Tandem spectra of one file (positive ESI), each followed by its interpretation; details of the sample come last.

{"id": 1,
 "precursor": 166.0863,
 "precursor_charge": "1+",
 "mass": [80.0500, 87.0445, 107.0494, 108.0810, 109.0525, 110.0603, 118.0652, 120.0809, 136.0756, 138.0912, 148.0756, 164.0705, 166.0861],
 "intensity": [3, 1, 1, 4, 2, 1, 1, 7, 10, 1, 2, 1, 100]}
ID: The ion is C9H12NO2+. Confidence 0.99. Observed at 7.9 min.
Assigned peaks: m/z 80.0500 C5H6N+ (C4H6O2 lost); m/z 87.0445 C4H7O2+ (C5H5N lost); m/z 107.0494 C7H7O+ (C2H5NO lost); m/z 108.0810 C7H10N+ (C2H2O2 lost); m/z 109.0525 C6H7NO+•; m/z 110.0603 C6H8NO+ (C3H4O lost); m/z 118.0652 C8H8N+ (CH4O2 lost); m/z 120.0809 C8H10N+ (CH2O2 lost); m/z 136.0756 C8H10NO+ (CH2O lost); m/z 138.0912 C8H12NO+ (CO lost); m/z 148.0756 C9H10NO+ (H2O lost); m/z 166.0861 C9H12NO2+ (precursor)

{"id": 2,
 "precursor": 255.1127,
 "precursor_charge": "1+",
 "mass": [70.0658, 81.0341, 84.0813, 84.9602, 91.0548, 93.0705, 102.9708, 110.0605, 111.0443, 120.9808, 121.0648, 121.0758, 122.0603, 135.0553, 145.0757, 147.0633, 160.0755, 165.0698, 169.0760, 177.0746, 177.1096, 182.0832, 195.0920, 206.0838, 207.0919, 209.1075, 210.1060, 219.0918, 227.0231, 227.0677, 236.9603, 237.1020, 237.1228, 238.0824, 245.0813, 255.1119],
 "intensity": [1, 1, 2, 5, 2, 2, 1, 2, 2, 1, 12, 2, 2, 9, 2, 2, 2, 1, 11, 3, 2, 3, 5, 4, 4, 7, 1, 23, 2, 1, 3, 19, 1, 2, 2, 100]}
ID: The ion is C15H15N2O2+. Confidence 0.99. Observed at 7.9 min.
Assigned peaks: m/z 70.0658 C4H8N+; m/z 81.0341 C5H5O+; m/z 84.0813 C5H10N+; m/z 91.0548 C7H7+; m/z 93.0705 C7H9+; m/z 110.0605 C6H8NO+; m/z 111.0443 C6H7O2+; m/z 121.0648 C8H9O+; m/z 121.0758 C7H9N2+; m/z 122.0603 C7H8NO+; m/z 135.0553 C7H7N2O+; m/z 145.0757 C9H9N2+; m/z 160.0755 C10H10NO+ (C5H5NO lost); m/z 165.0698 C13H9+ (C2H6N2O2 lost); m/z 169.0760 C11H9N2+ (C4H6O2 lost); m/z 182.0832 C12H10N2+•; m/z 195.0920 C13H11N2+ (C2H4O2 lost); m/z 206.0838 C14H10N2+•; m/z 207.0919 C14H11N2+ (CH4O2 lost); m/z 209.1075 C14H13N2+ (CH2O2 lost); m/z 219.0918 C15H11N2+ (2 H2O lost); m/z 237.1020 C15H13N2O+ (H2O lost); m/z 255.1119 C15H15N2O2+ (precursor)

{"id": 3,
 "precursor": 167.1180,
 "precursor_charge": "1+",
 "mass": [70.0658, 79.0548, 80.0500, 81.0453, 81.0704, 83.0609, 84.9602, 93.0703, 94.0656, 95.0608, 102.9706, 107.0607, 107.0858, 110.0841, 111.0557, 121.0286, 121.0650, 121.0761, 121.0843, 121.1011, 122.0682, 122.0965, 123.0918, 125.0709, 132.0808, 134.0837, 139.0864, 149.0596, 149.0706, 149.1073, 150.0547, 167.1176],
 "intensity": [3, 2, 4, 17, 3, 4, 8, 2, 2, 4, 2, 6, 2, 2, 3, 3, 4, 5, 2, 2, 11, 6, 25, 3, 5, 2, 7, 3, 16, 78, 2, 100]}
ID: Ion C9H15N2O+, likely [M+H]+ of C9H14N2O; structure open. Confidence 0.82. Observed at 8.2 min.
Assigned peaks: m/z 80.0500 C5H6N+ (C4H9NO lost); m/z 81.0453 C4H5N2+ (C5H10O lost); m/z 81.0704 C6H9+ (C3H6N2O lost); m/z 83.0609 C4H7N2+ (C5H8O lost); m/z 95.0608 C5H7N2+ (C4H8O lost); m/z 107.0607 C6H7N2+ (C3H8O lost); m/z 121.0650 C8H9O+ (CH6N2 lost); m/z 121.0761 C7H9N2+ (C2H6O lost); m/z 122.0965 C8H12N+ (CH3NO lost); m/z 123.0918 C7H11N2+ (C2H4O lost); m/z 132.0808 C9H10N+ (H2O + NH3 lost); m/z 139.0864 C7H11N2O+ (C2H4 lost); m/z 149.1073 C9H13N2+ (H2O lost); m/z 167.1176 C9H15N2O+ (precursor)

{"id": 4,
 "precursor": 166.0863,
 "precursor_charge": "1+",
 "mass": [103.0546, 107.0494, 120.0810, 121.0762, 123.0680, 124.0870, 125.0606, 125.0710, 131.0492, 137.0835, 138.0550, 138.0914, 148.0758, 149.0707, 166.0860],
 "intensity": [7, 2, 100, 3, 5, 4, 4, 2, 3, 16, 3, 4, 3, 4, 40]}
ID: Ion C9H12NO2+, likely [M+H]+ of C9H11NO2; structure open. Confidence 0.95. Observed at 7.5 min.
Assigned peaks: m/z 103.0546 C8H7+ (CH5NO2 lost); m/z 120.0810 C8H10N+ (CH2O2 lost); m/z 137.0835 C8H11NO+•; m/z 138.0914 C8H12NO+ (CO lost); m/z 166.0860 C9H12NO2+ (precursor)
Structure candidates for C9H11NO2 [M+H]+, most likely first: Phenylalanine, NC(Cc1ccccc1)C(=O)O (0.18); none of these (0.82)

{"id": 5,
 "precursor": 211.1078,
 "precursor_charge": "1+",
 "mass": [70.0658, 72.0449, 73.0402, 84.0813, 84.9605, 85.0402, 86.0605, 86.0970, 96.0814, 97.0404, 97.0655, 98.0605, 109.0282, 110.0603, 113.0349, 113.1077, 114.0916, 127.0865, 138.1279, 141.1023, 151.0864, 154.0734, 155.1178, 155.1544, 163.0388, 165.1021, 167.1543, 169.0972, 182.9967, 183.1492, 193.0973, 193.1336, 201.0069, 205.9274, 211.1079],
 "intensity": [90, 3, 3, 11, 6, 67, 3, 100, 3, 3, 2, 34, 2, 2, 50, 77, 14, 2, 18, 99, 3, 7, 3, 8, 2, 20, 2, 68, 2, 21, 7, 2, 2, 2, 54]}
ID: The ion is C10H15N2O3+. Confidence 0.99. Observed at 7.0 min.
Assigned peaks: m/z 70.0658 C4H8N+; m/z 84.0813 C5H10N+; m/z 85.0402 C3H5N2O+; m/z 86.0970 C5H12N+; m/z 98.0605 C5H8NO+; m/z 113.0349 C4H5N2O2+ (C6H10O lost); m/z 113.1077 C6H13N2+ (C4H2O3 lost); m/z 114.0916 C6H12NO+ (C4H3NO2 lost); m/z 141.1023 C7H13N2O+ (C3H2O2 lost); m/z 165.1021 C9H13N2O+ (CH2O2 lost); m/z 169.0972 C8H13N2O2+ (C2H2O lost); m/z 193.0973 C10H13N2O2+ (H2O lost); m/z 211.1079 C10H15N2O3+ (precursor)

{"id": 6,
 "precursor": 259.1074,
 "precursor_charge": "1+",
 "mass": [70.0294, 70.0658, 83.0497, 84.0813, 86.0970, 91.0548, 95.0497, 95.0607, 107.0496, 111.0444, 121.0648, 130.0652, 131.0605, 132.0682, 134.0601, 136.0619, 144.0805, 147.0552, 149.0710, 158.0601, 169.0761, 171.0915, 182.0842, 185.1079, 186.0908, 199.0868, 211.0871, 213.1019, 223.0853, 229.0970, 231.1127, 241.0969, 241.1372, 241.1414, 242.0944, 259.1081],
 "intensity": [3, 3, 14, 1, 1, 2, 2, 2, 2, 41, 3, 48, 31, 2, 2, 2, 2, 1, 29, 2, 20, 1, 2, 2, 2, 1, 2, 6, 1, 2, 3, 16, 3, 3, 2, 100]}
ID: Ion C14H15N2O3+, likely [M+H]+ of C14H14N2O3; structure open. Confidence 0.84. Observed at 7.5 min.
Assigned peaks: m/z 70.0294 C3H4NO+; m/z 70.0658 C4H8N+; m/z 83.0497 C5H7O+; m/z 91.0548 C7H7+; m/z 95.0497 C6H7O+; m/z 111.0444 C6H7O2+; m/z 121.0648 C8H9O+; m/z 130.0652 C9H8N+; m/z 131.0605 C8H7N2+; m/z 149.0710 C8H9N2O+; m/z 169.0761 C11H9N2+ (C3H6O3 lost); m/z 186.0908 C12H12NO+ (C2H3NO2 lost); m/z 213.1019 C13H13N2O+ (CH2O2 lost); m/z 229.0970 C13H13N2O2+ (CH2O lost); m/z 231.1127 C13H15N2O2+ (CO lost); m/z 241.0969 C14H13N2O2+ (H2O lost); m/z 259.1081 C14H15N2O3+ (precursor)

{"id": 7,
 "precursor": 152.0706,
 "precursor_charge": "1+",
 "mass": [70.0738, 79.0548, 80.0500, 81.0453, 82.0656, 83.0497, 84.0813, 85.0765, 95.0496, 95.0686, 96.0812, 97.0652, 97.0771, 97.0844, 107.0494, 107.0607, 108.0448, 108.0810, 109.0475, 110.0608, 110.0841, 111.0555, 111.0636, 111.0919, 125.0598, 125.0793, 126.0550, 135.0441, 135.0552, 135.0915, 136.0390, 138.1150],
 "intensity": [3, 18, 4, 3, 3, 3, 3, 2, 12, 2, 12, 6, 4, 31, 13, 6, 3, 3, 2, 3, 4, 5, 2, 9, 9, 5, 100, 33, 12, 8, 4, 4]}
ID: The ion is C8H10NO2+. Confidence 1.00. Observed at 7.6 min.
Assigned peaks: m/z 79.0548 C6H7+ (C2H3NO2 lost); m/z 80.0500 C5H6N+ (C3H4O2 lost); m/z 95.0496 C6H7O+ (C2H3NO lost); m/z 96.0812 C6H10N+ (C2O2 lost); m/z 97.0652 C6H9O+ (C2HNO lost); m/z 107.0494 C7H7O+ (CH3NO lost); m/z 125.0598 C7H9O2+ (HCN lost); m/z 126.0550 C6H8NO2+ (C2H2 lost); m/z 135.0441 C8H7O2+ (NH3 lost)

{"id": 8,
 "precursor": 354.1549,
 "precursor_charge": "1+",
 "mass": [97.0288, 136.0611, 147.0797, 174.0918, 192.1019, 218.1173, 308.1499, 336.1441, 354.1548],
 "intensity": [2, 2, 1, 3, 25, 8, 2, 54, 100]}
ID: Ion C17H24NO7+, likely [M+H]+ of C17H23NO7; structure open. Confidence 0.79. Observed at 7.2 min.
Assigned peaks: m/z 97.0288 C5H5O2+; m/z 174.0918 C11H12NO+; m/z 192.1019 C11H14NO2+; m/z 218.1173 C13H16NO2+; m/z 336.1441 C17H22NO6+ (H2O lost); m/z 354.1548 C17H24NO7+ (precursor)

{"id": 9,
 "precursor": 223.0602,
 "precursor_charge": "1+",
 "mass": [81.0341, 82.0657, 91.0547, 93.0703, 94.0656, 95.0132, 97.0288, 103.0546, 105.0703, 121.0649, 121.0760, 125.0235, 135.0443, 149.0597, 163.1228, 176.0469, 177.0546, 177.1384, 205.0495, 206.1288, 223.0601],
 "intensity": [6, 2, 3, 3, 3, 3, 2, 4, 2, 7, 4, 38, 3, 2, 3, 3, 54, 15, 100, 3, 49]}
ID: Ion C11H11O5+, likely [M+H]+ of C11H10O5; structure open. Confidence 0.93. Observed at 8.3 min.
Assigned peaks: m/z 81.0341 C5H5O+; m/z 121.0649 C8H9O+; m/z 125.0235 C6H5O3+ (C5H6O2 lost); m/z 177.0546 C10H9O3+ (CH2O2 lost); m/z 205.0495 C11H9O4+ (H2O lost); m/z 223.0601 C11H11O5+ (precursor)

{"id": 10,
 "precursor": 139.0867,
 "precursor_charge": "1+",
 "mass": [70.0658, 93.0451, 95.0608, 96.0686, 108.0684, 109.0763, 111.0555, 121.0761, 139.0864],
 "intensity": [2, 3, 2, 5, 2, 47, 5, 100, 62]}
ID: Ion C7H11N2O+, likely [M+H]+ of C7H10N2O; structure open. Confidence 0.93. Observed at 7.5 min.
Assigned peaks: m/z 109.0763 C6H9N2+ (CH2O lost); m/z 111.0555 C5H7N2O+ (C2H4 lost); m/z 121.0761 C7H9N2+ (H2O lost); m/z 139.0864 C7H11N2O+ (precursor)
Structure candidates for C7H10N2O [M+H]+, most likely first: 2-(3-methylpyrazin-2-yl)ethanol, Cc1nccnc1CCO (0.30); 2-(6-methylpyrazin-2-yl)ethanol, Cc1cncc(CCO)n1 (0.21); 2-(5-methylpyrazin-2-yl)ethanol, Cc1cnc(CCO)cn1 (0.05); 3-(2-methyl-1H-imidazol-5-yl)prop-2-en-1-ol, Cc1ncc(C=CCO)[nH]1 (0.03); none of these (0.41)

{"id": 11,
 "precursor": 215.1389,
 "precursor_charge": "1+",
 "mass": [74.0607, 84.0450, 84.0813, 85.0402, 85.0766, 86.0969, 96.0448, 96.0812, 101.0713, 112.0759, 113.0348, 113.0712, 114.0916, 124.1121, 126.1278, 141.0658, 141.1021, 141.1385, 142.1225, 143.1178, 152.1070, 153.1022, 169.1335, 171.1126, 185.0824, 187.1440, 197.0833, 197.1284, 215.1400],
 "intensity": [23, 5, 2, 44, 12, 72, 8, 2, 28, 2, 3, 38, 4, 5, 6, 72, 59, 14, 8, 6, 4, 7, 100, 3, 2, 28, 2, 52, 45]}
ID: The ion is C10H19N2O3+. Confidence 1.00. Observed at 7.4 min.
Assigned peaks: m/z 74.0607 C3H8NO+; m/z 84.0450 C4H6NO+; m/z 85.0402 C3H5N2O+; m/z 85.0766 C4H9N2+; m/z 86.0969 C5H12N+; m/z 96.0448 C5H6NO+; m/z 101.0713 C4H9N2O+; m/z 113.0712 C5H9N2O+; m/z 114.0916 C6H12NO+; m/z 124.1121 C8H14N+ (C2H5NO3 lost); m/z 126.1278 C8H16N+ (C2H3NO3 lost); m/z 141.0658 C6H9N2O2+ (C4H10O lost); m/z 141.1021 C7H13N2O+ (C3H6O2 lost); m/z 141.1385 C8H17N2+ (C2H2O3 lost); m/z 142.1225 C8H16NO+ (C2H3NO2 lost); m/z 143.1178 C7H15N2O+ (C3H4O2 lost); m/z 153.1022 C8H13N2O+ (C2H6O2 lost); m/z 169.1335 C9H17N2O+ (CH2O2 lost); m/z 187.1440 C9H19N2O2+ (CO lost); m/z 197.1284 C10H17N2O2+ (H2O lost); m/z 215.1400 C10H19N2O3+ (precursor)

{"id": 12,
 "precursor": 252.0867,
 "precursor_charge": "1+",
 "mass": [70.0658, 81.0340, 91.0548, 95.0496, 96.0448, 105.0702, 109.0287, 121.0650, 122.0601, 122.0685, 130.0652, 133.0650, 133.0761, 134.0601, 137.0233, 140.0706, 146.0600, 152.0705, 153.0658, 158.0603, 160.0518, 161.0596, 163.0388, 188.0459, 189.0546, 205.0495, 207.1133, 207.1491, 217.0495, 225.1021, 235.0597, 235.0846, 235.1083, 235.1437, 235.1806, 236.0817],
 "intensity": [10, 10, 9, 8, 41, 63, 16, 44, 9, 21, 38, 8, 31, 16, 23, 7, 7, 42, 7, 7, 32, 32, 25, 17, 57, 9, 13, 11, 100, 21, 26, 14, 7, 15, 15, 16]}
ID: Tentative composition C12H14NO5+. Confidence 0.85. Observed at 8.0 min.
Assigned peaks: m/z 70.0658 C4H8N+; m/z 81.0340 C5H5O+; m/z 91.0548 C7H7+; m/z 95.0496 C6H7O+; m/z 96.0448 C5H6NO+; m/z 105.0702 C8H9+; m/z 109.0287 C6H5O2+; m/z 121.0650 C8H9O+; m/z 122.0601 C7H8NO+; m/z 130.0652 C9H8N+; m/z 133.0650 C9H9O+; m/z 134.0601 C8H8NO+; m/z 137.0233 C7H5O3+; m/z 140.0706 C7H10NO2+; m/z 146.0600 C9H8NO+; m/z 152.0705 C8H10NO2+; m/z 158.0603 C10H8NO+ (C2H6O4 lost); m/z 160.0518 C10H8O2+•; m/z 161.0596 C10H9O2+ (C2H5NO3 lost); m/z 163.0388 C9H7O3+ (C3H7NO2 lost); m/z 189.0546 C11H9O3+ (CH5NO2 lost); m/z 205.0495 C11H9O4+ (CH5NO lost); m/z 217.0495 C12H9O4+ (H2O + NH3 lost); m/z 235.0597 C12H11O5+ (NH3 lost); m/z 235.0846 C12H13NO4+•

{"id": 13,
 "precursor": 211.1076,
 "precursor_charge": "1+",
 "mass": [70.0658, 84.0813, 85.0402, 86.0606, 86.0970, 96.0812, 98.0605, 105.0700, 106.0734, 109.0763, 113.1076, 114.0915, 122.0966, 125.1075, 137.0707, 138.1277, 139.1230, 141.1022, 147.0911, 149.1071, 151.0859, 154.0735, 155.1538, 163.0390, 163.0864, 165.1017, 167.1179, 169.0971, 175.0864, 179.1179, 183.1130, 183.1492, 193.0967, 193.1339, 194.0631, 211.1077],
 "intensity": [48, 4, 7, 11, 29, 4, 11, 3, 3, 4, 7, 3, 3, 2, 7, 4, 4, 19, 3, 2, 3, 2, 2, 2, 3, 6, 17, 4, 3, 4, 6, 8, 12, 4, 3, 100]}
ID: Ion C10H15N2O3+, likely [M+H]+ of C10H14N2O3; structure open. Confidence 0.91. Observed at 7.5 min.
Assigned peaks: m/z 70.0658 C4H8N+; m/z 84.0813 C5H10N+; m/z 85.0402 C3H5N2O+; m/z 86.0606 C4H8NO+; m/z 86.0970 C5H12N+; m/z 96.0812 C6H10N+; m/z 98.0605 C5H8NO+; m/z 105.0700 C8H9+; m/z 109.0763 C6H9N2+; m/z 113.1076 C6H13N2+ (C4H2O3 lost); m/z 114.0915 C6H12NO+ (C4H3NO2 lost); m/z 122.0966 C8H12N+ (C2H3NO3 lost); m/z 125.1075 C7H13N2+ (C3H2O3 lost); m/z 137.0707 C7H9N2O+ (C3H6O2 lost); m/z 139.1230 C8H15N2+ (C2O3 lost); m/z 141.1022 C7H13N2O+ (C3H2O2 lost); m/z 147.0911 C9H11N2+ (CH2O2 + H2O lost); m/z 149.1071 C9H13N2+ (CH2O3 lost); m/z 151.0859 C8H11N2O+ (C2H4O2 lost); m/z 163.0864 C9H11N2O+ (CH4O2 lost); m/z 165.1017 C9H13N2O+ (CH2O2 lost); m/z 167.1179 C9H15N2O+ (CO2 lost); m/z 169.0971 C8H13N2O2+ (C2H2O lost); m/z 175.0864 C10H11N2O+ (2 H2O lost); m/z 183.1130 C9H15N2O2+ (CO lost); m/z 193.0967 C10H13N2O2+ (H2O lost); m/z 211.1077 C10H15N2O3+ (precursor)
Structure candidates for C10H14N2O3 [M+H]+, most likely first: Cyclic-Pro-hyp, O=C1C2CC(O)CN2C(=O)C2CCCN12 (0.16); Pelopurin A, O=C1C2CCCN2C(=O)C2(O)CCCN12 (0.07); O=C1C2C(O)CCN2C(=O)C2CCCN12 (in silico) (0.05); C=CCC1C(=O)N2CCCC2C(=O)N1O (0.04); none of these (0.68)

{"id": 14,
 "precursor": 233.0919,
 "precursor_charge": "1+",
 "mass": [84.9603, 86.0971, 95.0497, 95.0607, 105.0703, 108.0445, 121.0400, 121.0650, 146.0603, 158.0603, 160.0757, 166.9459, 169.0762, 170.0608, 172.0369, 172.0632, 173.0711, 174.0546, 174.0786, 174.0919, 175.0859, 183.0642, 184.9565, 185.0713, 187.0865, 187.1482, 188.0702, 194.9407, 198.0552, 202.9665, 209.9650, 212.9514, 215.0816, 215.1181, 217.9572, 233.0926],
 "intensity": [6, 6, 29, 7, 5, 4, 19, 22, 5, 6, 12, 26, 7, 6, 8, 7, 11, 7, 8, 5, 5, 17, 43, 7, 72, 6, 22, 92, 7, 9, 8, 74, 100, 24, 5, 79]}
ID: The ion is C12H13N2O3+. Confidence 0.98. Observed at 7.2 min.
Assigned peaks: m/z 95.0497 C6H7O+; m/z 95.0607 C5H7N2+; m/z 105.0703 C8H9+; m/z 108.0445 C6H6NO+; m/z 121.0400 C6H5N2O+; m/z 121.0650 C8H9O+; m/z 146.0603 C9H8NO+ (C3H5NO2 lost); m/z 158.0603 C10H8NO+ (C2H5NO2 lost); m/z 160.0757 C10H10NO+ (C2H3NO2 lost); m/z 169.0762 C11H9N2+ (CH2O2 + H2O lost); m/z 170.0608 C11H8NO+ (CH5NO2 lost); m/z 173.0711 C10H9N2O+ (C2H4O2 lost); m/z 174.0546 C10H8NO2+ (C2H5NO lost); m/z 174.0919 C11H12NO+ (CHNO2 lost); m/z 175.0859 C10H11N2O+ (C2H2O2 lost); m/z 185.0713 C11H9N2O+ (CH4O2 lost); m/z 187.0865 C11H11N2O+ (CH2O2 lost); m/z 188.0702 C11H10NO2+ (CH3NO lost); m/z 198.0552 C12H8NO2+ (H2O + NH3 lost); m/z 215.0816 C12H11N2O2+ (H2O lost); m/z 233.0926 C12H13N2O3+ (precursor)

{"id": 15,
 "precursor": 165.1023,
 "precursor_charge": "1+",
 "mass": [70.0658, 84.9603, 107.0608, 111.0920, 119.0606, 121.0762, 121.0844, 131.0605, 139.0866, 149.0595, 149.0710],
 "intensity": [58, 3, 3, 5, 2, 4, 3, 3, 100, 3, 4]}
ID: The ion is C9H13N2O+. Confidence 0.98. Observed at 7.2 min.
Assigned peaks: m/z 70.0658 C4H8N+ (C5H5NO lost); m/z 111.0920 C6H11N2+ (C3H2O lost); m/z 139.0866 C7H11N2O+ (C2H2 lost)

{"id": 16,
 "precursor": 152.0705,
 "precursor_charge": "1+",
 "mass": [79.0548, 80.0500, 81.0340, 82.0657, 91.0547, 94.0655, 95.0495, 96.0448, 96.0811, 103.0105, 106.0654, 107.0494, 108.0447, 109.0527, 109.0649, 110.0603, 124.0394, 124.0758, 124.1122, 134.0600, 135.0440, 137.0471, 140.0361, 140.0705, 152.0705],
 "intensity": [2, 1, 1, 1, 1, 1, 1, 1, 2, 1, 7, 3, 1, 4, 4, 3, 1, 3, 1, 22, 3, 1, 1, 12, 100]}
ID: The ion is C8H10NO2+. Confidence 0.99. Observed at 8.1 min.
Assigned peaks: m/z 79.0548 C6H7+ (C2H3NO2 lost); m/z 80.0500 C5H6N+ (C3H4O2 lost); m/z 82.0657 C5H8N+ (C3H2O2 lost); m/z 91.0547 C7H7+ (CH3NO2 lost); m/z 94.0655 C6H8N+ (C2H2O2 lost); m/z 96.0811 C6H10N+ (C2O2 lost); m/z 106.0654 C7H8N+ (CH2O2 lost); m/z 107.0494 C7H7O+ (CH3NO lost); m/z 108.0447 C6H6NO+ (C2H4O lost); m/z 109.0527 C6H7NO+•; m/z 109.0649 C7H9O+ (HNCO lost); m/z 110.0603 C6H8NO+ (C2H2O lost); m/z 124.0758 C7H10NO+ (CO lost); m/z 134.0600 C8H8NO+ (H2O lost); m/z 135.0440 C8H7O2+ (NH3 lost); m/z 152.0705 C8H10NO2+ (precursor)

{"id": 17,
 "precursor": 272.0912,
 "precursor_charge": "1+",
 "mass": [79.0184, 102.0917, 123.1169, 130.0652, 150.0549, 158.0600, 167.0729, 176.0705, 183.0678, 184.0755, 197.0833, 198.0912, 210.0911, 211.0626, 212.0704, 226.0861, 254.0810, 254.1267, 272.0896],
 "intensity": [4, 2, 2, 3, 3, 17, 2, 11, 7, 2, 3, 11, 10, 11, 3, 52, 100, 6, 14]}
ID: Ion C15H14NO4+, likely [M+H]+ of C15H13NO4; structure open. Confidence 0.95. Observed at 7.6 min.
Assigned peaks: m/z 79.0184 C5H3O+; m/z 158.0600 C10H8NO+; m/z 176.0705 C10H10NO2+ (C5H4O2 lost); m/z 198.0912 C13H12NO+ (C2H2O3 lost); m/z 210.0911 C14H12NO+ (CH2O3 lost); m/z 211.0626 C13H9NO2+•; m/z 226.0861 C14H12NO2+ (CH2O2 lost); m/z 254.0810 C15H12NO3+ (H2O lost); m/z 272.0896 C15H14NO4+ (precursor)

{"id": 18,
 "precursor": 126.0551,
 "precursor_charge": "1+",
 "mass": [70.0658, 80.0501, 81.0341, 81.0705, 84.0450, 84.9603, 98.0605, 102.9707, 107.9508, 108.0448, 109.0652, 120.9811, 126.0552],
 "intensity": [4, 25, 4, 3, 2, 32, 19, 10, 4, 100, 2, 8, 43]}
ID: Ion C6H8NO2+, likely [M+H]+ of C6H7NO2; structure open. Class: Phenols. Confidence 0.94. Observed at 7.2 min.
Assigned peaks: m/z 80.0501 C5H6N+ (CH2O2 lost); m/z 81.0341 C5H5O+ (CH3NO lost); m/z 98.0605 C5H8NO+ (CO lost); m/z 108.0448 C6H6NO+ (H2O lost); m/z 126.0552 C6H8NO2+ (precursor)
Structure candidates for C6H7NO2 [M+H]+, most likely first: 4-aminobenzene-1,3-diol, Nc1ccc(O)cc1O (0.13); 4-Aminocatechol, Nc1ccc(O)c(O)c1 (0.12); 3-aminobenzene-1,2-diol, Nc1cccc(O)c1O (0.07); 2-aminobenzene-1,3-diol, Nc1c(O)cccc1O (0.05); aminohydroquinone, Nc1cc(O)ccc1O (0.04); none of these (0.59)

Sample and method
Instrument: Q Exactive
Extract: methanol
Run type: medium control
Medium: YMS
Study: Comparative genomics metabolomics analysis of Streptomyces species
